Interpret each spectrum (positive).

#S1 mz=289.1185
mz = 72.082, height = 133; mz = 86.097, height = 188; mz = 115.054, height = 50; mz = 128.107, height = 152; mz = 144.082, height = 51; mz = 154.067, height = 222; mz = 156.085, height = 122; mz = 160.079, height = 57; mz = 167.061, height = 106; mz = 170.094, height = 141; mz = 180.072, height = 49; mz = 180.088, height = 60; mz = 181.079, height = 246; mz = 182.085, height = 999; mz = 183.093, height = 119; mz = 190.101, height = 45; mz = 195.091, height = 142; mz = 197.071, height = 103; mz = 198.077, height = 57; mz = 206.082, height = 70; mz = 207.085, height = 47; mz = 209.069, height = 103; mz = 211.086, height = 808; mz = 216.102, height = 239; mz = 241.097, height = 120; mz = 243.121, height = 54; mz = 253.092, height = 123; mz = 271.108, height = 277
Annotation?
Ion C15H17N2O4+, likely [M+H]+ of C15H16N2O4; structure open. Elutes at 253 s.
Peaks:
  86.097 = C5H12N+
  115.054 = C9H7+
  144.082 = C10H10N+
  167.061 = C11H7N2+
  182.085 = C12H10N2+•
  183.093 = C12H11N2+
  195.091 = C13H11N2+
  197.071 = C12H9N2O+
  198.077 = C9H12NO4+
  206.082 = C11H12NO3+
  209.069 = C10H11NO4+•
  211.086 = C13H11N2O+
  216.102 = C13H14NO2+
  241.097 = C14H13N2O2+
  271.108 = C15H15N2O3+
Possible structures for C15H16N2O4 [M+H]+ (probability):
  OCC(O)C(O)C(O)c1nccc2c1[nH]c1ccccc12 (in silico) 0.15
  none of these 0.85

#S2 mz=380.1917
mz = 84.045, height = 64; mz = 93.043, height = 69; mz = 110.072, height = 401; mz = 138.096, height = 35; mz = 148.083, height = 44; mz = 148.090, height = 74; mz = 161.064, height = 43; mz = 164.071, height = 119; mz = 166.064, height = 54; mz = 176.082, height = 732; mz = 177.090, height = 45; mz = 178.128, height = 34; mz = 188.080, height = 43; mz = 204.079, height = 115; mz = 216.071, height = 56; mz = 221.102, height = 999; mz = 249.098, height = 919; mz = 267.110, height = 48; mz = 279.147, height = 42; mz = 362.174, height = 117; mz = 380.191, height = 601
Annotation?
Ion formula C17H26N5O5+; adduct and structure open. Likely class: Polypeptides. Elutes at 252 s.
Peaks:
  84.045 = C4H6NO+
  110.072 = C5H8N3+
  164.071 = C9H10NO2+
  176.082 = C9H10N3O+
  204.079 = C12H12O3+•
  221.102 = C10H13N4O2+
  249.098 = C11H13N4O3+
  267.110 = C11H15N4O4+
  279.147 = C13H19N4O3+
  380.191 = C17H26N5O5+ (precursor)

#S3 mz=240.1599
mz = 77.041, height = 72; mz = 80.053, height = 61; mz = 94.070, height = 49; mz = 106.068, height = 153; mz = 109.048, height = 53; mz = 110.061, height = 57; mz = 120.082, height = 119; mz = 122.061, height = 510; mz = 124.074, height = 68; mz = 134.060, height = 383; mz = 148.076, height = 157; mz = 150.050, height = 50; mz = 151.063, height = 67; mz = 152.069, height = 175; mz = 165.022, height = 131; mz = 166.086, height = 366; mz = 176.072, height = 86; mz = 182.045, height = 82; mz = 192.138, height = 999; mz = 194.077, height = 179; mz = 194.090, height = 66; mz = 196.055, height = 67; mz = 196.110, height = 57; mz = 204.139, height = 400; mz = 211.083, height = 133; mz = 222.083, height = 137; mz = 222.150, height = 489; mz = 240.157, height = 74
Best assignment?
Ion C13H22NO3+, likely [M+H]+ of C13H21NO3; structure open. Elutes at 253 s.
Peaks:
  110.061 = C6H8NO+
  120.082 = C8H10N+
  122.061 = C7H8NO+
  166.086 = C9H12NO2+
  192.138 = C12H18NO+
  204.139 = C13H18NO+
  222.150 = C13H20NO2+

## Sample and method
Source given for the study: vinegar
Mass spectrometer: Agilent 5977B,  TripleTOF5600
Run details: material: commercial vinegar
Study: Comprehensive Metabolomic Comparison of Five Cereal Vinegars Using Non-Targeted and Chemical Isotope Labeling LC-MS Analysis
